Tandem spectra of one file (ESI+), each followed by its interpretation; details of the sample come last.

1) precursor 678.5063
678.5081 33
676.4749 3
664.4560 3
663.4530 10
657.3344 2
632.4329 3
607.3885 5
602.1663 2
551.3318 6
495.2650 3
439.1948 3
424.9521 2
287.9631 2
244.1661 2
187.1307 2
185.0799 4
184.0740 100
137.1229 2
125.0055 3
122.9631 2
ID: [M+H]+ of PC 28:0, C36H72NO8P (rule-based lipid annotation). Eluted at 793 s.
Assigned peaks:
  m/z 678.5081 C36H73NO8P+ precursor
  m/z 184.0740 C5H15NO4P+

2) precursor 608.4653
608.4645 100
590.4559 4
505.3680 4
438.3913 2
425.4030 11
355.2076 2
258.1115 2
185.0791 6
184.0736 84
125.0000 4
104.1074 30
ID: lysophosphatidylcholine; LPC 24:0; C32H66NO7P; [M+H]+. Eluted at 735 s.
Assigned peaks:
  m/z 608.4645 C32H67NO7P+ precursor
  m/z 590.4559 C32H65NO6P+ (loss of H2O)
  m/z 505.3680 C27H54O6P+ (loss of C5H13NO)
  m/z 425.4030 C27H53O3+ (loss of C5H14NO4P)
  m/z 184.0736 C5H15NO4P+
  m/z 125.0000 C2H6O4P+
  m/z 104.1074 C5H14NO+

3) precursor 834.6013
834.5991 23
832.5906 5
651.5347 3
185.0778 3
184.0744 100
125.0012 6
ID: Level 3: PC 40:6 | C48H84NO8P | [M+H]+. Eluted at 734 s.
Assigned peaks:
  m/z 834.5991 C48H85NO8P+ precursor
  m/z 184.0744 C5H15NO4P+
  m/z 125.0012 C2H6O4P+

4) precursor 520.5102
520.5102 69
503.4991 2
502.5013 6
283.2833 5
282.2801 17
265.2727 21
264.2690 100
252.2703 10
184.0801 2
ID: Head-group and chain ions give ceramide: Cer 18:1;O2/16:0, C34H67NO3, [M+H-H2O]+. Eluted at 759 s.
Assigned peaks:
  m/z 520.5102 C34H66NO2+ precursor
  m/z 502.5013 C34H64NO+ (loss of H2O)
  m/z 282.2801 C18H36NO+
  m/z 264.2690 C18H34N+
  m/z 252.2703 C17H34N+

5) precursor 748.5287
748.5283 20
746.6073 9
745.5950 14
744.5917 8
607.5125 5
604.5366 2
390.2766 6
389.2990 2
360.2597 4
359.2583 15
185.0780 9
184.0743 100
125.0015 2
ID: Composition C43H75NO7P+; not identified further. (p = 0.96). Eluted at 794 s.
Assigned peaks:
  m/z 748.5283 C43H75NO7P+ precursor
  m/z 607.5125 C41H67O3+ (loss of C2H8NO4P)
  m/z 359.2583 C23H35O3+
  m/z 184.0743 C5H15NO4P+

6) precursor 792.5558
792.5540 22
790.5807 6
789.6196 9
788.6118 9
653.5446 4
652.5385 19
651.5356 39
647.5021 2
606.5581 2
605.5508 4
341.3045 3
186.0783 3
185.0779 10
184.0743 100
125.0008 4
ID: Composition C45H79NO8P+; not identified further. (p = 0.97). Eluted at 747 s.
Assigned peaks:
  m/z 792.5540 C45H79NO8P+ precursor
  m/z 605.5508 C39H73O4+ (loss of C6H6NO4P)
  m/z 184.0743 C5H15NO4P+

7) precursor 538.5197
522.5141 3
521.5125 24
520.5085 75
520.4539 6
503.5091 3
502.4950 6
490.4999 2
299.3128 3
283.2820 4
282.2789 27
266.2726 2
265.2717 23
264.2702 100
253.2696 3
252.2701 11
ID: Cer 18:1;O2/16:0, C34H67NO3, [M+H]+; ceramide by its class-specific fragments. Eluted at 755 s.
Assigned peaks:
  m/z 264.2702 C18H34N+
  m/z 252.2701 C17H34N+

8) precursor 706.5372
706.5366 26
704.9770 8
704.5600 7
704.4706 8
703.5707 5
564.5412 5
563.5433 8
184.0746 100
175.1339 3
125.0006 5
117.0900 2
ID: phosphatidylcholine; PC 30:0; C38H76NO8P; [M+H]+. Sum composition; the individual chains are not resolved. Eluted at 764 s.
Assigned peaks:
  m/z 706.5366 C38H77NO8P+ precursor
  m/z 564.5412 C36H70NO3+ (loss of C2H7O5P)
  m/z 563.5433 C37H71O3+ (loss of CH6NO5P)
  m/z 184.0746 C5H15NO4P+
  m/z 125.0006 C2H6O4P+

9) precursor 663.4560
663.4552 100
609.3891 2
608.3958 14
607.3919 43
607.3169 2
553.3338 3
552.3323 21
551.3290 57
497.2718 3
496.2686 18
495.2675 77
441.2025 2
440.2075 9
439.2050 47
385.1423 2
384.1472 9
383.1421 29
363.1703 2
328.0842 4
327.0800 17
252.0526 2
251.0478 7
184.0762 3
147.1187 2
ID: Neutral formula C42H63O4P ([M+H]+); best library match Tris(2,4-di-tert-butylphenyl)phosphate, SMILES CC(C)(C)c1ccc(OP(=O)(Oc2ccc(C(C)(C)C)cc2C(C)(C)C)Oc2ccc(C(C)(C)C)cc2C(C)(C)C)c(C(C)(C)C)c1. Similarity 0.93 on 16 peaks. Eluted at 720 s.
Assigned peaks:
  m/z 663.4552 C42H64O4P+ precursor
  m/z 607.3919 C38H56O4P+ (loss of C4H8)
  m/z 551.3290 C34H48O4P+ (loss of C8H16)
  m/z 495.2675 C30H40O4P+ (loss of C12H24)
  m/z 439.2050 C26H32O4P+
  m/z 383.1421 C22H24O4P+
  m/z 327.0800 C18H16O4P+

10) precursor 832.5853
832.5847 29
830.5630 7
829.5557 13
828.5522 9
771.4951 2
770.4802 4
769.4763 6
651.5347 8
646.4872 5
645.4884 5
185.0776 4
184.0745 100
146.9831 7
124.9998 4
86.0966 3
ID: C48H83NO8P+; most likely C48H82NO8P as [M+H]+. No structure assigned. Class: Glycerophospholipids. (p = 0.94). Eluted at 713 s.
Assigned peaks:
  m/z 832.5847 C48H83NO8P+ precursor
  m/z 651.5347 C36H76O7P+ (loss of C12H7NO)
  m/z 646.4872 C35H69NO7P+ (loss of C13H14O)
  m/z 645.4884 C36H70O7P+ (loss of C12H13NO)
  m/z 184.0745 C5H15NO4P+
  m/z 124.9998 C2H6O4P+

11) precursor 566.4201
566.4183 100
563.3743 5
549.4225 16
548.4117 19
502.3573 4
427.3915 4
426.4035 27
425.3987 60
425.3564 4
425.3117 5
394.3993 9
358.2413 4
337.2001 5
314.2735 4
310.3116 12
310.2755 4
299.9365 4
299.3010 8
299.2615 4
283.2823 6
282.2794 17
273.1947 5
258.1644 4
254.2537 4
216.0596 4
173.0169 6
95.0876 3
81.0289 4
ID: [M+H]+ of LPE 24:0, C29H60NO7P (rule-based lipid annotation). Eluted at 696 s.
Assigned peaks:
  m/z 548.4117 C29H59NO6P+ (loss of H2O)
  m/z 310.3116 C20H40NO+
  m/z 310.2755 C19H36NO2+
  m/z 299.2615 C18H35O3+
  m/z 282.2794 C18H36NO+

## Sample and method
Organism or sample type: Mus musculus
Mass spectrometer: maXis
Preparation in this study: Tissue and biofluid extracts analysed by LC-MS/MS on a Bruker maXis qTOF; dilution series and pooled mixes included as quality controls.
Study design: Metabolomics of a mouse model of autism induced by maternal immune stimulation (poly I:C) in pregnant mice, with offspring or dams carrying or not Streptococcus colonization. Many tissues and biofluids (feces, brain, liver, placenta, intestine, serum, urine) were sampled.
Material: colon
Treatment: saline, Streptococcus
Study: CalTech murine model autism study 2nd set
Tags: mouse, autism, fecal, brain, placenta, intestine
